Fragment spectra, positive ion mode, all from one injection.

{"spectrum": "F1", "precursor_mz": 449.0910, "z": "1+", "mz_values": [58.9418, 111.0808, 153.0182, 172.8285, 267.0659, 297.0751, 336.8826, 336.9195, 351.1243, 365.2482, 369.1329, 377.0321, 383.2562, 395.2586, 413.2721, 449.0920], "intensity_values": [5, 9, 9, 6, 9, 90, 16, 11, 28, 15, 96, 100, 9, 10, 9, 44], "label": ["", "C7H11O+", "C7H5O4+", "", "C16H11O4+ (C5H10O5S lost)", "C17H13O5+ (C4H8O4S lost)", "", "", "C21H19O5+ (H2O4S lost)", "", "C21H21O6+ (SO3 lost)", "C17H13O8S+ (C4H8O lost)", "", "", "", "precursor"]}
Result: Composition C21H21O9S+; not identified further. RT = 397 s

{"spectrum": "F2", "precursor_mz": 514.3599, "z": "1+", "mz_values": [57.0383, 59.0498, 103.0755, 117.0908, 131.0702, 189.1113, 245.1522, 336.8624, 336.8981, 336.9552, 360.9784, 457.3158], "intensity_values": [3, 38, 15, 8, 100, 4, 5, 7, 6, 5, 4, 4], "label": ["", "C3H7O+", "C5H11O2+", "C6H13O2+", "C6H11O3+", "", "", "", "", "", "", ""]}
Result: Likely formula C24H48O10 ([M+NH4]+, ion C24H52NO10+). RT = 403 s.
Candidates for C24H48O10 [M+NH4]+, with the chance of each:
CC(O)COC(C)COC(C)COC(C)COC(C)COC(C)COC(C)COC(C)C(=O)O (in silico) 0.16
CC(O)COC(C)COC(C)COC(C)C(=O)OC(C)COC(C)COC(C)COC(C)CO 0.08
CC(O)COC(C)COC(C)COC(C)COC(C)COC(C)COC(C)COCCC(=O)O 0.04
other 0.72

{"spectrum": "F3", "precursor_mz": 514.3601, "z": "1+", "mz_values": [59.0499, 65.0786, 75.0813, 82.9596, 85.0653, 97.9033, 103.0760, 117.0917, 131.0704, 135.1400, 175.1335, 189.1123, 280.9461, 336.8472, 336.8823], "intensity_values": [51, 3, 3, 4, 3, 4, 15, 11, 100, 4, 8, 6, 4, 8, 8], "label": ["C3H7O+", "", "", "", "", "", "C5H11O2+", "C6H13O2+", "C6H11O3+", "", "C9H19O3+", "C9H17O4+", "", "", ""]}
Result: Likely formula C24H48O10 ([M+NH4]+, ion C24H52NO10+). RT = 404 s.
Candidates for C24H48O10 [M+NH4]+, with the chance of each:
CC(O)COC(C)COC(C)COC(C)COC(C)COC(C)COC(C)COC(C)C(=O)O (in silico) 0.16
CC(O)COC(C)COC(C)COC(C)C(=O)OC(C)COC(C)COC(C)COC(C)CO 0.08
CC(O)COC(C)COC(C)COC(C)COC(C)COC(C)COC(C)COCCC(=O)O 0.04
other 0.72

{"spectrum": "F4", "precursor_mz": 514.3601, "z": "1+", "mz_values": [54.0517, 59.0499, 78.9802, 103.0757, 117.0913, 131.0703, 206.2354, 237.9846, 336.8647, 489.8951], "intensity_values": [3, 40, 3, 11, 10, 100, 3, 4, 6, 3], "label": ["", "C3H7O+", "", "C5H11O2+", "C6H13O2+", "C6H11O3+", "", "", "", ""]}
Result: Likely formula C24H48O10 ([M+NH4]+, ion C24H52NO10+). RT = 404 s.
Candidates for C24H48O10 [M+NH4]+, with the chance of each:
CC(O)COC(C)COC(C)COC(C)COC(C)COC(C)COC(C)COC(C)C(=O)O (in silico) 0.16
CC(O)COC(C)COC(C)COC(C)C(=O)OC(C)COC(C)COC(C)COC(C)CO 0.08
CC(O)COC(C)COC(C)COC(C)COC(C)COC(C)COC(C)COCCC(=O)O 0.04
other 0.72

{"spectrum": "F5", "precursor_mz": 547.1971, "z": "1+", "mz_values": [107.0495, 147.0439, 167.0705, 229.0855, 231.1020, 259.1748, 263.1060, 291.1015, 319.0965, 323.1287, 336.8500, 336.8838, 351.1200, 368.1252, 383.1485], "intensity_values": [5, 100, 10, 6, 5, 3, 4, 5, 8, 5, 5, 5, 15, 9, 63], "label": ["C7H7O+", "C9H7O2+", "C9H11O3+", "C14H13O3+", "C14H15O3+", "", "C18H15O2+", "C19H15O3+", "C20H15O4+", "C20H19O4+", "", "", "", "", "C22H23O6+ (C9H8O3 lost)"]}
Result: Composition C31H31O9+; not identified further. RT = 424 s

{"spectrum": "F6", "precursor_mz": 571.4729, "z": "1+", "mz_values": [55.0550, 57.0705, 67.0548, 69.0706, 71.0861, 79.0547, 81.0702, 83.0862, 91.0544, 93.0703, 95.0860, 97.1016, 107.0859, 109.1010, 111.1170, 119.0857, 121.1012, 133.1014, 135.1169, 159.1165, 261.2211, 571.4729], "intensity_values": [17, 16, 20, 33, 12, 15, 32, 36, 9, 25, 21, 40, 21, 11, 15, 8, 22, 11, 13, 9, 12, 100], "label": ["C4H7+", "C4H9+", "C5H7+", "C5H9+", "C5H11+", "C6H7+", "C6H9+", "C6H11+", "C7H7+", "C7H9+", "C7H11+", "C7H13+", "C8H11+", "C8H13+", "C8H15+", "C9H11+", "C9H13+", "C10H13+", "C10H15+", "C12H15+", "C18H29O+", "precursor"]}
Result: Composition C37H63O4+; not identified further. RT = 426 s

{"spectrum": "F7", "precursor_mz": 571.4729, "z": "1+", "mz_values": [55.0550, 57.0706, 67.0549, 69.0705, 71.0863, 79.0549, 81.0703, 83.0860, 93.0703, 95.0859, 97.1015, 107.0860, 109.1014, 111.1172, 119.0856, 121.1013, 133.1005, 135.1166, 147.1168, 149.1321, 261.2208, 571.4713], "intensity_values": [14, 21, 22, 31, 12, 11, 20, 36, 29, 29, 36, 16, 15, 11, 7, 33, 8, 17, 8, 7, 7, 100], "label": ["C4H7+", "C4H9+", "C5H7+", "C5H9+", "C5H11+", "C6H7+", "C6H9+", "C6H11+", "C7H9+", "C7H11+", "C7H13+", "C8H11+", "C8H13+", "C8H15+", "C9H11+", "C9H13+", "C10H13+", "C10H15+", "C11H15+", "C11H17+", "C18H29O+", "precursor"]}
Result: Composition C37H63O4+; not identified further. Class: Glycerolipids. RT = 427 s

{"spectrum": "F8", "precursor_mz": 571.4725, "z": "1+", "mz_values": [55.0549, 57.0706, 67.0549, 69.0704, 71.0862, 79.0548, 81.0704, 83.0862, 85.1016, 91.0546, 93.0702, 95.0859, 97.1016, 107.0859, 109.1014, 111.1170, 121.1014, 125.1326, 131.0849, 135.1169, 161.1330, 571.4730], "intensity_values": [18, 13, 17, 39, 15, 12, 23, 47, 10, 8, 33, 32, 42, 20, 15, 17, 30, 7, 8, 14, 7, 100], "label": ["C4H7+", "C4H9+", "C5H7+", "C5H9+", "C5H11+", "C6H7+", "C6H9+", "C6H11+", "C6H13+", "C7H7+", "C7H9+", "C7H11+", "C7H13+", "C8H11+", "C8H13+", "C8H15+", "C9H13+", "C9H17+", "C10H11+", "C10H15+", "C12H17+", "precursor"]}
Result: Composition C37H63O4+; not identified further. RT = 428 s

{"spectrum": "F9", "precursor_mz": 547.1970, "z": "1+", "mz_values": [89.0601, 147.0440, 149.1861, 150.1041, 167.0701, 190.1046, 245.1819, 336.8415, 336.8761, 351.1213, 383.1483, 424.3178, 496.6728, 529.2349], "intensity_values": [7, 100, 7, 7, 14, 8, 8, 10, 13, 11, 69, 9, 9, 8], "label": ["", "C9H7O2+", "", "", "C9H11O3+", "", "", "", "", "C21H19O5+ (C10H12O4 lost)", "C22H23O6+ (C9H8O3 lost)", "", "", ""]}
Result: Composition C31H31O9+; not identified further. RT = 428 s

{"spectrum": "F10", "precursor_mz": 571.4728, "z": "1+", "mz_values": [55.0550, 57.0707, 67.0550, 69.0705, 71.0861, 79.0549, 81.0705, 83.0860, 91.0546, 93.0703, 95.0860, 97.1015, 107.0859, 109.1015, 111.1172, 119.0856, 121.1015, 131.0853, 135.1169, 149.1321, 261.2211, 571.4720], "intensity_values": [16, 20, 20, 34, 11, 18, 24, 49, 8, 24, 23, 43, 17, 10, 17, 11, 19, 8, 15, 11, 8, 100], "label": ["C4H7+", "C4H9+", "C5H7+", "C5H9+", "C5H11+", "C6H7+", "C6H9+", "C6H11+", "C7H7+", "C7H9+", "C7H11+", "C7H13+", "C8H11+", "C8H13+", "C8H15+", "C9H11+", "C9H13+", "C10H11+", "C10H15+", "C11H17+", "C18H29O+", "precursor"]}
Result: Composition C37H63O4+; not identified further. RT = 430 s

{"spectrum": "F11", "precursor_mz": 571.4726, "z": "1+", "mz_values": [55.0550, 57.0705, 67.0548, 69.0705, 71.0862, 79.0548, 81.0704, 83.0860, 93.0702, 95.0859, 97.1016, 107.0856, 109.1014, 111.1171, 119.0860, 121.1011, 133.1013, 135.1166, 147.1166, 149.1324, 261.2212, 571.4718], "intensity_values": [24, 14, 18, 36, 11, 13, 25, 49, 29, 23, 39, 19, 14, 14, 11, 27, 7, 19, 11, 9, 9, 100], "label": ["C4H7+", "C4H9+", "C5H7+", "C5H9+", "C5H11+", "C6H7+", "C6H9+", "C6H11+", "C7H9+", "C7H11+", "C7H13+", "C8H11+", "C8H13+", "C8H15+", "C9H11+", "C9H13+", "C10H13+", "C10H15+", "C11H15+", "C11H17+", "C18H29O+", "precursor"]}
Result: Composition C37H63O4+; not identified further. RT = 431 s

{"spectrum": "F12", "precursor_mz": 571.4728, "z": "1+", "mz_values": [55.0549, 57.0705, 67.0549, 69.0705, 71.0862, 79.0547, 81.0704, 83.0860, 85.1017, 93.0703, 95.0859, 97.1015, 105.0701, 107.0861, 109.1013, 111.1169, 119.0854, 121.1013, 133.1012, 135.1166, 261.2211, 571.4716], "intensity_values": [13, 12, 15, 29, 7, 10, 21, 38, 7, 23, 15, 40, 7, 13, 9, 12, 8, 24, 9, 11, 9, 100], "label": ["C4H7+", "C4H9+", "C5H7+", "C5H9+", "C5H11+", "C6H7+", "C6H9+", "C6H11+", "C6H13+", "C7H9+", "C7H11+", "C7H13+", "C8H9+", "C8H11+", "C8H13+", "C8H15+", "C9H11+", "C9H13+", "C10H13+", "C10H15+", "C18H29O+", "precursor"]}
Result: Composition C37H63O4+; not identified further. Class: Glycerolipids. RT = 432 s

{"spectrum": "F13", "precursor_mz": 571.4725, "z": "1+", "mz_values": [55.0550, 57.0706, 67.0548, 69.0705, 71.0861, 79.0548, 81.0704, 83.0860, 85.1017, 93.0702, 95.0859, 97.1015, 105.0702, 107.0857, 109.1013, 111.1169, 119.0857, 121.1014, 133.1011, 135.1168, 261.2204, 571.4714], "intensity_values": [15, 15, 18, 33, 14, 15, 28, 40, 8, 21, 23, 36, 7, 17, 12, 12, 8, 24, 9, 15, 7, 100], "label": ["C4H7+", "C4H9+", "C5H7+", "C5H9+", "C5H11+", "C6H7+", "C6H9+", "C6H11+", "C6H13+", "C7H9+", "C7H11+", "C7H13+", "C8H9+", "C8H11+", "C8H13+", "C8H15+", "C9H11+", "C9H13+", "C10H13+", "C10H15+", "C18H29O+", "precursor"]}
Result: Composition C37H63O4+; not identified further. RT = 433 s

{"spectrum": "F14", "precursor_mz": 571.4726, "z": "1+", "mz_values": [55.0550, 57.0706, 67.0549, 69.0705, 71.0862, 79.0548, 81.0703, 83.0860, 91.0548, 93.0702, 95.0860, 97.1015, 107.0858, 109.1015, 111.1170, 119.0856, 121.1013, 133.1014, 135.1171, 149.1327, 261.2213, 571.4717], "intensity_values": [15, 15, 18, 32, 13, 15, 24, 40, 9, 24, 23, 39, 15, 10, 18, 8, 25, 8, 17, 7, 8, 100], "label": ["C4H7+", "C4H9+", "C5H7+", "C5H9+", "C5H11+", "C6H7+", "C6H9+", "C6H11+", "C7H7+", "C7H9+", "C7H11+", "C7H13+", "C8H11+", "C8H13+", "C8H15+", "C9H11+", "C9H13+", "C10H13+", "C10H15+", "C11H17+", "C18H29O+", "precursor"]}
Result: Composition C37H63O4+; not identified further. RT = 434 s

{"spectrum": "F15", "precursor_mz": 421.1649, "z": "1+", "mz_values": [71.0497, 107.0858, 123.1169, 151.1113, 153.0181, 271.0600, 283.0598, 295.0602, 297.0752, 299.0545, 321.0734, 323.0919, 333.0760, 335.0918, 336.8677, 347.0900, 349.1059, 351.1219, 361.1073, 363.1210, 403.1542, 421.1647], "intensity_values": [12, 9, 8, 11, 66, 23, 61, 10, 17, 11, 10, 21, 10, 36, 12, 11, 27, 52, 12, 9, 100, 99], "label": ["C4H7O+", "C8H11+", "C9H15+", "C10H15O+", "C7H5O4+", "C15H11O5+ (C10H14O lost)", "C16H11O5+ (C9H14O lost)", "C17H11O5+ (C8H14O lost)", "C17H13O5+ (C8H12O lost)", "C16H11O6+ (C9H14 lost)", "", "C19H15O5+ (C6H10O lost)", "C20H13O5+ (C5H12O lost)", "C20H15O5+ (C5H10O lost)", "", "C21H15O5+ (C4H10O lost)", "C21H17O5+ (C4H8O lost)", "C21H19O5+ (C4H6O lost)", "C22H17O5+ (C3H8O lost)", "", "C25H23O5+ (H2O lost)", "precursor"]}
Result: Composition C25H25O6+; not identified further. RT = 434 s

{"spectrum": "F16", "precursor_mz": 571.4728, "z": "1+", "mz_values": [55.0550, 57.0706, 67.0549, 69.0705, 71.0861, 79.0549, 81.0704, 83.0861, 93.0702, 95.0859, 97.1016, 105.0702, 107.0858, 109.1015, 111.1170, 119.0857, 121.1011, 133.1011, 135.1166, 149.1321, 261.2212, 571.4717], "intensity_values": [20, 17, 22, 34, 15, 16, 25, 43, 25, 29, 39, 7, 17, 13, 20, 10, 25, 9, 17, 9, 9, 100], "label": ["C4H7+", "C4H9+", "C5H7+", "C5H9+", "C5H11+", "C6H7+", "C6H9+", "C6H11+", "C7H9+", "C7H11+", "C7H13+", "C8H9+", "C8H11+", "C8H13+", "C8H15+", "C9H11+", "C9H13+", "C10H13+", "C10H15+", "C11H17+", "C18H29O+", "precursor"]}
Result: Composition C37H63O4+; not identified further. RT = 435 s

{"spectrum": "F17", "precursor_mz": 421.1649, "z": "1+", "mz_values": [71.0500, 95.0863, 109.1014, 115.0867, 121.1006, 125.0969, 133.1015, 153.0183, 283.0600, 297.0749, 299.0556, 309.0741, 323.0911, 333.0765, 335.0905, 347.0912, 348.6924, 349.1084, 351.1223, 361.1065, 403.1535, 421.1637], "intensity_values": [10, 7, 7, 6, 7, 6, 6, 67, 60, 16, 13, 9, 23, 15, 37, 10, 6, 26, 57, 13, 100, 87], "label": ["C4H7O+", "C7H11+", "C8H13+", "", "C9H13+", "C8H13O+", "C10H13+", "C7H5O4+", "C16H11O5+ (C9H14O lost)", "C17H13O5+ (C8H12O lost)", "C16H11O6+ (C9H14 lost)", "", "C19H15O5+ (C6H10O lost)", "C20H13O5+ (C5H12O lost)", "C20H15O5+ (C5H10O lost)", "C21H15O5+ (C4H10O lost)", "", "C21H17O5+ (C4H8O lost)", "C21H19O5+ (C4H6O lost)", "C22H17O5+ (C3H8O lost)", "C25H23O5+ (H2O lost)", "precursor"]}
Result: Composition C25H25O6+; not identified further. Class: Isoflavonoids. RT = 436 s

{"spectrum": "F18", "precursor_mz": 571.4727, "z": "1+", "mz_values": [55.0550, 57.0706, 67.0549, 69.0705, 71.0862, 79.0548, 81.0704, 83.0861, 91.0546, 93.0703, 95.0859, 97.1016, 105.0702, 107.0857, 109.1014, 111.1171, 121.1014, 131.0857, 133.1012, 135.1167, 261.2210, 571.4716], "intensity_values": [16, 18, 19, 37, 12, 15, 25, 41, 7, 24, 27, 39, 7, 18, 14, 20, 26, 7, 7, 15, 10, 100], "label": ["C4H7+", "C4H9+", "C5H7+", "C5H9+", "C5H11+", "C6H7+", "C6H9+", "C6H11+", "C7H7+", "C7H9+", "C7H11+", "C7H13+", "C8H9+", "C8H11+", "C8H13+", "C8H15+", "C9H13+", "C10H11+", "C10H13+", "C10H15+", "C18H29O+", "precursor"]}
Result: Composition C37H63O4+; not identified further. Class: Glycerolipids. RT = 437 s

{"spectrum": "F19", "precursor_mz": 571.4726, "z": "1+", "mz_values": [55.0550, 57.0706, 67.0549, 69.0705, 71.0861, 79.0548, 81.0704, 83.0861, 91.0545, 93.0703, 95.0859, 97.1015, 107.0858, 109.1014, 111.1171, 119.0854, 121.1013, 133.1008, 135.1167, 149.1323, 261.2212, 571.4714], "intensity_values": [18, 17, 20, 35, 13, 17, 24, 40, 7, 28, 22, 41, 14, 11, 17, 8, 28, 7, 16, 7, 8, 100], "label": ["C4H7+", "C4H9+", "C5H7+", "C5H9+", "C5H11+", "C6H7+", "C6H9+", "C6H11+", "C7H7+", "C7H9+", "C7H11+", "C7H13+", "C8H11+", "C8H13+", "C8H15+", "C9H11+", "C9H13+", "C10H13+", "C10H15+", "C11H17+", "C18H29O+", "precursor"]}
Result: Composition C37H63O4+; not identified further. RT = 439 s

{"spectrum": "F20", "precursor_mz": 571.4725, "z": "1+", "mz_values": [55.0550, 57.0706, 67.0549, 69.0705, 71.0861, 79.0547, 81.0704, 83.0860, 93.0703, 95.0859, 97.1015, 105.0698, 107.0858, 109.1014, 111.1171, 119.0855, 121.1013, 133.1012, 135.1167, 149.1323, 261.2214, 571.4715], "intensity_values": [18, 18, 19, 38, 13, 19, 27, 45, 27, 26, 43, 7, 19, 13, 18, 9, 28, 7, 17, 9, 9, 100], "label": ["C4H7+", "C4H9+", "C5H7+", "C5H9+", "C5H11+", "C6H7+", "C6H9+", "C6H11+", "C7H9+", "C7H11+", "C7H13+", "C8H9+", "C8H11+", "C8H13+", "C8H15+", "C9H11+", "C9H13+", "C10H13+", "C10H15+", "C11H17+", "C18H29O+", "precursor"]}
Result: Composition C37H63O4+; not identified further. RT = 441 s

{"spectrum": "F21", "precursor_mz": 571.4724, "z": "1+", "mz_values": [55.0550, 57.0706, 67.0549, 69.0705, 71.0861, 79.0548, 81.0704, 83.0860, 93.0703, 95.0859, 97.1015, 105.0702, 107.0857, 109.1014, 111.1171, 119.0857, 121.1012, 133.1010, 135.1167, 147.1166, 261.2208, 571.4713], "intensity_values": [20, 17, 22, 42, 15, 18, 27, 48, 30, 27, 50, 7, 20, 14, 18, 10, 30, 8, 20, 7, 9, 100], "label": ["C4H7+", "C4H9+", "C5H7+", "C5H9+", "C5H11+", "C6H7+", "C6H9+", "C6H11+", "C7H9+", "C7H11+", "C7H13+", "C8H9+", "C8H11+", "C8H13+", "C8H15+", "C9H11+", "C9H13+", "C10H13+", "C10H15+", "C11H15+", "C18H29O+", "precursor"]}
Result: Composition C37H63O4+; not identified further. RT = 442 s

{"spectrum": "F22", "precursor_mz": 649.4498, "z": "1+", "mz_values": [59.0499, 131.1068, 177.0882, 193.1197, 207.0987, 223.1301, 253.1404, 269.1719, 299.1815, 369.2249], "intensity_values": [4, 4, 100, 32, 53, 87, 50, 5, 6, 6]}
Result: No annotation. RT = 443 s

{"spectrum": "F23", "precursor_mz": 571.4725, "z": "1+", "mz_values": [55.0550, 57.0706, 67.0549, 69.0705, 71.0861, 79.0548, 81.0704, 83.0861, 91.0548, 93.0703, 95.0859, 97.1015, 105.0700, 107.0857, 109.1014, 111.1171, 121.1013, 133.1012, 135.1168, 149.1327, 261.2206, 571.4716], "intensity_values": [18, 18, 19, 39, 10, 15, 24, 42, 7, 28, 25, 41, 7, 15, 12, 17, 26, 8, 16, 7, 9, 100], "label": ["C4H7+", "C4H9+", "C5H7+", "C5H9+", "C5H11+", "C6H7+", "C6H9+", "C6H11+", "C7H7+", "C7H9+", "C7H11+", "C7H13+", "C8H9+", "C8H11+", "C8H13+", "C8H15+", "C9H13+", "C10H13+", "C10H15+", "C11H17+", "C18H29O+", "precursor"]}
Result: Composition C37H63O4+; not identified further. RT = 444 s

{"spectrum": "F24", "precursor_mz": 571.4724, "z": "1+", "mz_values": [55.0550, 57.0707, 67.0549, 69.0705, 71.0861, 79.0548, 81.0704, 83.0860, 93.0703, 95.0859, 97.1015, 105.0702, 107.0858, 109.1013, 111.1170, 119.0856, 121.1013, 133.1010, 135.1167, 149.1324, 261.2213, 571.4716], "intensity_values": [16, 15, 18, 31, 13, 17, 25, 44, 24, 26, 44, 7, 17, 12, 17, 9, 25, 10, 17, 8, 9, 100], "label": ["C4H7+", "C4H9+", "C5H7+", "C5H9+", "C5H11+", "C6H7+", "C6H9+", "C6H11+", "C7H9+", "C7H11+", "C7H13+", "C8H9+", "C8H11+", "C8H13+", "C8H15+", "C9H11+", "C9H13+", "C10H13+", "C10H15+", "C11H17+", "C18H29O+", "precursor"]}
Result: Composition C37H63O4+; not identified further. RT = 445 s

{"spectrum": "F25", "precursor_mz": 575.5028, "z": "1+", "mz_values": [55.0550, 57.0706, 67.0549, 69.0704, 71.0862, 79.0550, 81.0704, 83.0861, 85.1018, 93.0704, 95.0860, 97.1015, 107.0857, 109.1015, 111.1170, 121.1013, 123.1168, 135.1163, 137.1322, 239.2375, 263.2372, 575.5013], "intensity_values": [6, 26, 21, 16, 25, 7, 41, 26, 16, 11, 46, 14, 7, 23, 5, 12, 14, 8, 6, 6, 9, 100], "label": ["C4H7+", "C4H9+", "C5H7+", "C5H9+", "C5H11+", "C6H7+", "C6H9+", "C6H11+", "C6H13+", "C7H9+", "C7H11+", "C7H13+", "C8H11+", "C8H13+", "C8H15+", "C9H13+", "C9H15+", "C10H15+", "C10H17+", "C16H31O+", "C18H31O+", "precursor"]}
Result: Likely formula C37H68O5 ([M+H-H2O]+, ion C37H67O4+). RT = 445 s

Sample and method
Sample origin: Ficus benghalensis
Instrument: Orbitrap Fusion
Setting: botanical garden, adult live plants
Material: stem
Data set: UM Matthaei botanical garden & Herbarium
